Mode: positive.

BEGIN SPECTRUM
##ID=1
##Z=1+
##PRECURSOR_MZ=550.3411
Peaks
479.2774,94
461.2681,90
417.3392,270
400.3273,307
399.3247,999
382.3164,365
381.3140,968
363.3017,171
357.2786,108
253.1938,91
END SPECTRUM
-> Ion C27H52NO8S+, likely [M+NH4]+ of C27H48O8S; structure open. Class: Steroids and steroid derivatives. Estimated probability 0.92. Observed at 288 s.
Possible structures for C27H48O8S [M+NH4]+ (probability): 0.14 CC(CCCC(C)(O)COS(=O)(=O)O)C1CCC2C3C(O)CC4CC(O)CCC4(C)C3CC(O)C12C | 0.06 5b-Cyprinol sulfate, CC(CCCC(CO)COS(=O)(=O)O)C1CCC2C3C(O)CC4CC(O)CCC4(C)C3CC(O)C12C | 0.03 CC(CO)C(CCC(C)C1CCC2C3C(O)CC4CC(O)CCC4(C)C3CC(O)C12C)OS(=O)(=O)O (in silico) | 0.77 none of these
Peak formulas, by exact mass: 253.1938 = C19H25+ | 381.3140 = C24H45OS+ (loss of C3H7NO7) | 399.3247 = C24H47O2S+ (loss of C3H5NO6) | 417.3392 = C24H49O3S+ (loss of C3H3NO5) | 461.2681 = C27H41O4S+ (loss of H11NO4) | 479.2774 = C27H43O5S+ (loss of H9NO3)

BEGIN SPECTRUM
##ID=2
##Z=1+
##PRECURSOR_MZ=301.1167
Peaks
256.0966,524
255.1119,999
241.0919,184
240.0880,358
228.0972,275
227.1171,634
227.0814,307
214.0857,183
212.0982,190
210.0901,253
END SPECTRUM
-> The ion is C16H17N2O4+. Estimated probability 1.00. Observed at 206 s.
Peak formulas, by exact mass: 210.0901 = C14H12NO+ (loss of C2H5NO3) | 214.0857 = C13H12NO2+ (loss of C3H5NO2) | 227.0814 = C13H11N2O2+ (loss of C3H6O2) | 227.1171 = C14H15N2O+ (loss of C2H2O3) | 255.1119 = C15H15N2O2+ (loss of CH2O2) | 256.0966 = C15H14NO3+ (loss of CH3NO)

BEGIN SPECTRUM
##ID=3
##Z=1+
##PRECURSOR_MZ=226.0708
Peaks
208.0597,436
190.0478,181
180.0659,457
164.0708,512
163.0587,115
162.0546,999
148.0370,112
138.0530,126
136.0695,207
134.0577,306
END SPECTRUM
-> Ion C10H12NO5+, likely [M+H]+ of C10H11NO5; structure open. Estimated probability 0.91. Observed at 158 s.
Peak formulas, by exact mass: 138.0530 = C7H8NO2+ (loss of C3H4O3) | 148.0370 = C8H6NO2+ (loss of C2H6O3) | 162.0546 = C9H8NO2+ (loss of CH2O2 + H2O) | 164.0708 = C9H10NO2+ (loss of CH2O3) | 180.0659 = C9H10NO3+ (loss of CH2O2) | 190.0478 = C10H8NO3+ (loss of 2 H2O) | 208.0597 = C10H10NO4+ (loss of H2O)

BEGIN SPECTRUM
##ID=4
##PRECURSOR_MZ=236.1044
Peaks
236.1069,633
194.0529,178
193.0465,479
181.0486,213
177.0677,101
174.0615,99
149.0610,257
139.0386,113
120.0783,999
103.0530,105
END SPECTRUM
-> Unknown. Observed at 186 s.

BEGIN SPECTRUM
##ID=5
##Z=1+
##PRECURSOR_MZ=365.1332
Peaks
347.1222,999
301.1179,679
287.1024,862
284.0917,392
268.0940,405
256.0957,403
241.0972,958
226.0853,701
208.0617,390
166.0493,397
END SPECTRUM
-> Ion formula probably C17H21N2O7+. Another ion of the same compound would help confirm this. Estimated probability 0.85. Observed at 167 s.
Peak formulas, by exact mass: 166.0493 = C8H8NO3+ (loss of C9H13NO4) | 226.0853 = C14H12NO2+ (loss of C3H9NO5) | 241.0972 = C14H13N2O2+ (loss of C3H8O5) | 256.0957 = C15H14NO3+ (loss of C2H7NO4) | 268.0940 = C16H14NO3+ (loss of CH7NO4) | 284.0917 = C16H14NO4+ (loss of CH7NO3) | 287.1024 = C15H15N2O4+ (loss of C2H6O3) | 301.1179 = C16H17N2O4+ (loss of CH2O2 + H2O) | 347.1222 = C17H19N2O6+ (loss of H2O)

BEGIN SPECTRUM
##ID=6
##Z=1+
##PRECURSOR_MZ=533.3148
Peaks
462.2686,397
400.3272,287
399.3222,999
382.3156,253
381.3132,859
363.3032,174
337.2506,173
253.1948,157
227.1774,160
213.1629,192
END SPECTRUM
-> Level 2: C27H48O8S | [M+H]+ | CC(CCCC(C)(O)COS(=O)(=O)O)C1CCC2C3C(O)CC4CC(O)CCC4(C)C3CC(O)C12C. (Lipids and lipid-like molecules / Steroids and steroid derivatives). Observed at 288 s.
Peak formulas, by exact mass: 213.1629 = C16H21+ | 227.1774 = C17H23+ | 363.3032 = C24H43S+ (loss of C3H6O8) | 381.3132 = C24H45OS+ (loss of C3H4O7)

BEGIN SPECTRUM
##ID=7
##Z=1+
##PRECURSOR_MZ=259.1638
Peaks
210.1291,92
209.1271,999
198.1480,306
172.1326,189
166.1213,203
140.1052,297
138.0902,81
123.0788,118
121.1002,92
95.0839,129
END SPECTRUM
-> Ion C12H23N2O4+, likely [M+H]+ of C12H22N2O4; structure open. Estimated probability 0.82. Observed at 209 s.
Peak formulas, by exact mass: 95.0839 = C7H11+ (loss of C5H12N2O4) | 121.1002 = C9H13+ (loss of C3H10N2O4) | 123.0788 = C8H11O+ (loss of C4H12N2O3) | 138.0902 = C8H12NO+ (loss of C4H11NO3) | 140.1052 = C8H14NO+ (loss of C4H9NO3) | 166.1213 = C10H16NO+ (loss of C2H7NO3) | 172.1326 = C9H18NO2+ (loss of C3H5NO2) | 198.1480 = C11H20NO2+ (loss of CH3NO2) | 209.1271 = C11H17N2O2+ (loss of CH6O2)

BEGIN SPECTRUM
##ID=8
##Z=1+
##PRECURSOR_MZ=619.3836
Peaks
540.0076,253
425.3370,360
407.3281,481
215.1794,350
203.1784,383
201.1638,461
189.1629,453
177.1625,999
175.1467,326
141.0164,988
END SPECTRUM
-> The ion is C35H55O9+. Estimated probability 0.93. Observed at 335 s.
Possible structures for C35H54O9 [M+H]+ (probability): 0.26 CC1(C)CCC2C(=O)CC3(C)C(=CCC4C5(C)CCC(OC6OC(C(=O)O)C(O)C(O)C6O)C(C)(CO)C5CCC43C)C2C1 | 0.74 none of these
Peak formulas, by exact mass: 141.0164 = C6H5O4+ | 175.1467 = C13H19+ | 177.1625 = C13H21+ | 189.1629 = C14H21+ | 201.1638 = C15H21+ | 203.1784 = C15H23+ | 215.1794 = C16H23+ | 407.3281 = C29H43O+ | 425.3370 = C29H45O2+ (loss of C6H10O7)

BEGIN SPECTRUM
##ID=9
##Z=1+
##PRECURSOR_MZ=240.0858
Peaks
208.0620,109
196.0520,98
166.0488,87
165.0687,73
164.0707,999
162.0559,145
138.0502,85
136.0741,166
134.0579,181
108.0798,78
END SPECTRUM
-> The ion is C11H14NO5+. Estimated probability 0.91. Observed at 194 s.
Peak formulas, by exact mass: 108.0798 = C7H10N+ (loss of C4H4O5) | 134.0579 = C8H8NO+ (loss of C3H6O4) | 136.0741 = C8H10NO+ (loss of C3H4O4) | 164.0707 = C9H10NO2+ (loss of C2H4O3) | 166.0488 = C8H8NO3+ (loss of C3H6O2)

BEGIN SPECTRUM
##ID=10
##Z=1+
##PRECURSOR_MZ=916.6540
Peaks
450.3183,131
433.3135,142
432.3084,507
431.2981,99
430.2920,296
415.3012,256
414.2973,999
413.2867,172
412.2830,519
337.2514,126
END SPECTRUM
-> The ion is C52H90N3O10+. Another ion of the same compound would help confirm this. Estimated probability 0.91. Observed at 304 s.
Peak formulas, by exact mass: 337.2514 = C24H33O+ | 412.2830 = C26H38NO3+

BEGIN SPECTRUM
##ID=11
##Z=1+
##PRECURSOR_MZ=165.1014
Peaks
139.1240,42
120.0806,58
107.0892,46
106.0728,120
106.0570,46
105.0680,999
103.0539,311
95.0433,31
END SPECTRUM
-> Ion C9H13N2O+, likely [M+H]+ of C9H12N2O; structure open. Class: Benzene and substituted derivatives. Estimated probability 0.96. Observed at 168 s.
Possible structures for C9H12N2O [M+H]+ (probability): 0.13 O=CNNCCc1ccccc1 (in silico) | 0.09 Phenethylurea, NC(=O)NCCc1ccccc1 | 0.05 N-amino-N-(2-phenylethyl)formamide, NN(C=O)CCc1ccccc1 | 0.03 N-methyl-N-(2-phenylethyl)nitrous amide, CN(CCc1ccccc1)N=O | 0.70 none of these
Peak formulas, by exact mass: 103.0539 = C8H7+ (loss of CH6N2O) | 105.0680 = C8H9+ (loss of CH4N2O) | 120.0806 = C8H10N+ (loss of CH3NO)

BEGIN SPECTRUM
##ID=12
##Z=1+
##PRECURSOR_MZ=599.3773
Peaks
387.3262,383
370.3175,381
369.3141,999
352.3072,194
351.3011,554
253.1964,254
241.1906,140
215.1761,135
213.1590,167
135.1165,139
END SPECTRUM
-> Ion C32H55O10+, likely [M+H]+ of C32H54O10; structure open. Estimated probability 0.93. Observed at 296 s.
Peak formulas, by exact mass: 135.1165 = C10H15+ | 369.3141 = C26H41O+ | 387.3262 = C26H43O2+

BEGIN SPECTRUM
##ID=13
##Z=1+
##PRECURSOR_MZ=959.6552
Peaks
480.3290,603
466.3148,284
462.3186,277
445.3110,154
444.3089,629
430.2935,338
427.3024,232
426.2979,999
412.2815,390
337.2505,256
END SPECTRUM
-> The ion is C54H91N2O12+. Class: Steroids and steroid derivatives. Estimated probability 0.95. Observed at 292 s.
Peak formulas, by exact mass: 337.2505 = C24H33O+ | 412.2815 = C26H38NO3+ | 426.2979 = C27H40NO3+ | 430.2935 = C26H40NO4+ | 444.3089 = C27H42NO4+ | 462.3186 = C27H44NO5+ | 466.3148 = C26H44NO6+ | 480.3290 = C27H46NO6+

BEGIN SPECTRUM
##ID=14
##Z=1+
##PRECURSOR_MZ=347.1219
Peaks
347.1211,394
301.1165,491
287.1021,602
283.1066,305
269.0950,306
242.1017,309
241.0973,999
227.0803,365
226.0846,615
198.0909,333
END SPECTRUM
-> Ion formula probably C17H19N2O6+. Estimated probability 0.87. Observed at 176 s.
Peak formulas, by exact mass: 198.0909 = C13H12NO+ (loss of C4H7NO5) | 226.0846 = C14H12NO2+ (loss of C3H7NO4) | 227.0803 = C13H11N2O2+ (loss of C4H8O4) | 241.0973 = C14H13N2O2+ (loss of C3H6O4) | 283.1066 = C16H15N2O3+ (loss of CH2O2 + H2O) | 287.1021 = C15H15N2O4+ (loss of C2H4O2) | 301.1165 = C16H17N2O4+ (loss of CH2O2) | 347.1211 = precursor

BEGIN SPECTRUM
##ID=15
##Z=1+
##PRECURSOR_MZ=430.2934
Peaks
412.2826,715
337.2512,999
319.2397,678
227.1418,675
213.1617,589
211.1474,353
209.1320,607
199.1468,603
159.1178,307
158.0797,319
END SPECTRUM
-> The ion is C26H40NO4+. Class: Steroids and steroid derivatives. Estimated probability 1.00. Observed at 276 s.
Peak formulas, by exact mass: 158.0797 = C7H12NO3+ | 199.1468 = C15H19+ | 209.1320 = C16H17+ | 211.1474 = C16H19+ | 213.1617 = C16H21+ | 227.1418 = C16H19O+ | 319.2397 = C24H31+ (loss of C2H9NO4) | 337.2512 = C24H33O+ (loss of C2H7NO3) | 412.2826 = C26H38NO3+ (loss of H2O)

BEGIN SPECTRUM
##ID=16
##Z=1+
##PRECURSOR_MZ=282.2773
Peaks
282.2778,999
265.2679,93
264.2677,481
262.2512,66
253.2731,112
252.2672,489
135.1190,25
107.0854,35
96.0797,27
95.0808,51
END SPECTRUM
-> The ion is C18H36NO+. Estimated probability 1.00. Observed at 325 s.
Peak formulas, by exact mass: 96.0797 = C6H10N+ (loss of C12H26O) | 107.0854 = C8H11+ (loss of C10H25NO) | 252.2672 = C17H34N+ (loss of CH2O) | 264.2677 = C18H34N+ (loss of H2O) | 282.2778 = precursor

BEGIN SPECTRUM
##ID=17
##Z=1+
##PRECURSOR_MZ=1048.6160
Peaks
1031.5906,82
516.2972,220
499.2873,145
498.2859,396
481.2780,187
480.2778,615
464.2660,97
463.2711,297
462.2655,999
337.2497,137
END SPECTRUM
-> The ion is C52H94N3O14S2+. Another ion of the same compound would help confirm this. Estimated probability 0.98. Observed at 231 s.
Peak formulas, by exact mass: 1031.5906 = C52H91N2O14S2+ (loss of NH3)

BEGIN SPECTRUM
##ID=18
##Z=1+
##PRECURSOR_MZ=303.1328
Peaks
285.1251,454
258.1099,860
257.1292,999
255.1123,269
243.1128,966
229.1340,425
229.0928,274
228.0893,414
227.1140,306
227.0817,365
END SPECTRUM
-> Ion C16H19N2O4+, likely [M+H]+ of C16H18N2O4; structure open. Estimated probability 0.83. Observed at 204 s.
Peak formulas, by exact mass: 227.0817 = C13H11N2O2+ (loss of C3H8O2) | 229.1340 = C14H17N2O+ (loss of C2H2O3) | 243.1128 = C14H15N2O2+ (loss of C2H4O2) | 255.1123 = C15H15N2O2+ (loss of CH4O2) | 257.1292 = C15H17N2O2+ (loss of CH2O2) | 258.1099 = C15H16NO3+ (loss of CH3NO)

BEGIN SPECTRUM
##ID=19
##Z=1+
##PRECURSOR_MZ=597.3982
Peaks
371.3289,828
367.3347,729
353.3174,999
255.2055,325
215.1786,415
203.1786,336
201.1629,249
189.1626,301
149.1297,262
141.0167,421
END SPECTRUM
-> Ion C33H57O9+, likely [M+H]+ of C33H56O9; structure open. Class: Steroids and steroid derivatives. Estimated probability 0.92. Observed at 332 s.
Peak formulas, by exact mass: 141.0167 = C6H5O4+ | 189.1626 = C14H21+ | 201.1629 = C15H21+ | 203.1786 = C15H23+ | 215.1786 = C16H23+ | 353.3174 = C26H41+ | 367.3347 = C27H43+ | 371.3289 = C26H43O+

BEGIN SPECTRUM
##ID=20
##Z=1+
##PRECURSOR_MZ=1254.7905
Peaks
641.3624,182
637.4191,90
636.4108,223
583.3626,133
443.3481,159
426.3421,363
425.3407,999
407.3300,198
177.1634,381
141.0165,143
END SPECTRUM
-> The ion is C70H112NO18+. Another ion of the same compound would help confirm this. Estimated probability 0.91. Observed at 336 s.
Peak formulas, by exact mass: 141.0165 = C6H5O4+ | 177.1634 = C13H21+ | 407.3300 = C29H43O+ | 425.3407 = C29H45O2+ | 443.3481 = C29H47O3+

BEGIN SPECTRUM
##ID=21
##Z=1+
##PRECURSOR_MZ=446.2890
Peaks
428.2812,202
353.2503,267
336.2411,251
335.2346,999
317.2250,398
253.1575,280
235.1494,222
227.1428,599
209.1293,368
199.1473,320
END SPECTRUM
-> The ion is C26H40NO5+. Estimated probability 0.99. Observed at 257 s.
Peak formulas, by exact mass: 199.1473 = C15H19+ | 209.1293 = C16H17+ | 227.1428 = C16H19O+ | 253.1575 = C18H21O+ (loss of C8H19NO4) | 317.2250 = C24H29+ (loss of C2H11NO5) | 335.2346 = C24H31O+ (loss of C2H9NO4)

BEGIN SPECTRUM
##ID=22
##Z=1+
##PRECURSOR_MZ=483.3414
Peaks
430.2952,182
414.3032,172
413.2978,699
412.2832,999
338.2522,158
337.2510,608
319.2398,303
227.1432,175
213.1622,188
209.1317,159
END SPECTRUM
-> Level 3: C26H43NO6 | [M+NH4]+ | glycocholic acid or isomer | CC(CCC(=O)NCC(=O)O)C1CCC2C3C(O)CC4CC(O)CCC4(C)C3CC(O)C12C. Belongs to Lipids and lipid-like molecules / Steroids and steroid derivatives. Observed at 318 s.
Peak formulas, by exact mass: 209.1317 = C16H17+ | 213.1622 = C16H21+ | 227.1432 = C16H19O+ | 319.2398 = C24H31+ (loss of C2H16N2O6) | 337.2510 = C24H33O+ (loss of C2H14N2O5) | 412.2832 = C26H38NO3+ (loss of H9NO3) | 430.2952 = C26H40NO4+ (loss of 2 H2O + NH3)

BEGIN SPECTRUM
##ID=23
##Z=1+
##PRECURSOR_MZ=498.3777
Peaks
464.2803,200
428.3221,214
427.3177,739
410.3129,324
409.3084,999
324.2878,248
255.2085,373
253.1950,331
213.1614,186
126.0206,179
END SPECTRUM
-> The ion is C28H52NO6+. Estimated probability 0.99. Observed at 320 s.
Peak formulas, by exact mass: 213.1614 = C16H21+ | 253.1950 = C19H25+ | 255.2085 = C19H27+ | 324.2878 = C20H38NO2+ (loss of C8H14O4) | 409.3084 = C28H41O2+ (loss of H11NO4) | 427.3177 = C28H43O3+ (loss of H9NO3)

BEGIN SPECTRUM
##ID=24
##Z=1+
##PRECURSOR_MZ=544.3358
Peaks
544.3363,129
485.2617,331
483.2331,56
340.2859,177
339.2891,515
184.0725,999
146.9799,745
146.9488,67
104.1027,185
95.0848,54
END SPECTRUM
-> The ion is C26H52NNaO7P+. Estimated probability 0.95. Observed at 359 s.
Peak formulas, by exact mass: 95.0848 = C7H11+ | 146.9799 = C2H5NaO4P+ | 339.2891 = C21H39O3+ | 485.2617 = C23H43NaO7P+ (loss of C3H9N) | 544.3363 = precursor

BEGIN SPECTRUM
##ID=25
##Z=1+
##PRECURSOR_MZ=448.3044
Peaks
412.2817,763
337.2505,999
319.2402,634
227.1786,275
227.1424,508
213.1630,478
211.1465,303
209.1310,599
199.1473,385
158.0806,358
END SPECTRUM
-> The ion is C26H42NO5+. Class: Steroids and steroid derivatives. Estimated probability 1.00. Observed at 277 s.
Peak formulas, by exact mass: 158.0806 = C7H12NO3+ | 199.1473 = C15H19+ | 209.1310 = C16H17+ | 211.1465 = C16H19+ | 213.1630 = C16H21+ | 227.1424 = C16H19O+ | 227.1786 = C17H23+ | 319.2402 = C24H31+ (loss of C2H11NO5) | 337.2505 = C24H33O+ (loss of C2H9NO4) | 412.2817 = C26H38NO3+ (loss of 2 H2O)

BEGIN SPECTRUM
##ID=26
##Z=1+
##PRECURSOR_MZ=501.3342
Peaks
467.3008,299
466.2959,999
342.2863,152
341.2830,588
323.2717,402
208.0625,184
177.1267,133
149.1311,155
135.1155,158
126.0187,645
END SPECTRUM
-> [M+NH4]+ of C26H45NO5S: Taurolithocholic acid, CC(CCC(=O)NCCS(=O)(=O)O)C1CCC2C3CCC4CC(O)CCC4(C)C3CCC12C, or an isomer much like it. Class: Steroids and steroid derivatives. Estimated probability 0.92. Observed at 317 s.
Possible structures for C26H45NO5S [M+NH4]+ (probability): 0.41 Taurolithocholic acid, CC(CCC(=O)NCCS(=O)(=O)O)C1CCC2C3CCC4CC(O)CCC4(C)C3CCC12C | 0.03 CC(CCC(=O)NCCS(=O)(=O)O)C1CCC2C3CCC4CC(O)CCC4(C)C3CC(C)C12 | 0.56 none of these
Peak formulas, by exact mass: 126.0187 = C5H4NO3+ | 135.1155 = C10H15+ | 149.1311 = C11H17+ | 177.1267 = C12H17O+ | 208.0625 = C7H14NO4S+ | 323.2717 = C24H35+ (loss of C2H14N2O5S) | 466.2959 = C26H44NO4S+ (loss of H2O + NH3)

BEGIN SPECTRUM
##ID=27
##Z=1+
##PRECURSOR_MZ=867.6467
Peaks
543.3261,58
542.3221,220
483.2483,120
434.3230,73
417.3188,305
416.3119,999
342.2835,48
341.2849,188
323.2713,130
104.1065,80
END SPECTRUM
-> The ion is C52H87N2O8+. Class: Steroids and steroid derivatives. Estimated probability 0.98. Observed at 345 s.
Peak formulas, by exact mass: 104.1065 = C5H14NO+ | 323.2713 = C24H35+ | 341.2849 = C24H37O+ | 416.3119 = C26H42NO3+ | 417.3188 = C23H45O6+ | 434.3230 = C26H44NO4+ | 483.2483 = C27H35N2O6+

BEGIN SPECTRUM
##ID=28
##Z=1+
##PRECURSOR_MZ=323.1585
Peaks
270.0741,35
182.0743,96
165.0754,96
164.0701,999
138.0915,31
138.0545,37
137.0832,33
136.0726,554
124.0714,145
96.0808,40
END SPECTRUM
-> The ion is C16H23N2O5+. Class: Carboxylic acids and derivatives. Estimated probability 0.92. Observed at 185 s.
Peak formulas, by exact mass: 96.0808 = C6H10N+ | 164.0701 = C9H10NO2+ (loss of C7H13NO3)

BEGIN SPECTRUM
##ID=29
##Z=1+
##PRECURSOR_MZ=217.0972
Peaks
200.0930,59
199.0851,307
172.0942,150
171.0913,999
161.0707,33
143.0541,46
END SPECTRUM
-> Ion C12H13N2O2+, likely [M+H]+ of C12H12N2O2; structure open. Estimated probability 0.99. Observed at 179 s.
Possible structures for C12H12N2O2 [M+H]+ (probability): 0.16 3-(4-methylquinazolin-2-yl)propanoic acid, Cc1nc(CCC(=O)O)nc2ccccc12 | 0.84 none of these
Peak formulas, by exact mass: 171.0913 = C11H11N2+ (loss of CH2O2) | 199.0851 = C12H11N2O+ (loss of H2O)

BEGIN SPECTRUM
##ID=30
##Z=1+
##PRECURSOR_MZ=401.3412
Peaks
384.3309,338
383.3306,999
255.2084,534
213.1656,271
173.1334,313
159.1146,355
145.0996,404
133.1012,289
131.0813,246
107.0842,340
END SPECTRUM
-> The ion is C27H45O2+. Class: Steroids and steroid derivatives. Estimated probability 1.00. Observed at 357 s.
Peak formulas, by exact mass: 107.0842 = C8H11+ | 133.1012 = C10H13+ | 145.0996 = C11H13+ | 159.1146 = C12H15+ | 255.2084 = C19H27+ (loss of C8H18O2) | 383.3306 = C27H43O+ (loss of H2O)

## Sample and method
Source given for the study: animalia
Instrument: maXis
Preparation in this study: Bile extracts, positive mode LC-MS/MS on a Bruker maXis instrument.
Material: bile
Method: positive mode LC-MS/MS, maXis
Data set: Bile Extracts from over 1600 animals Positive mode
Tags: Bile Acids, Animals, Bile Salts
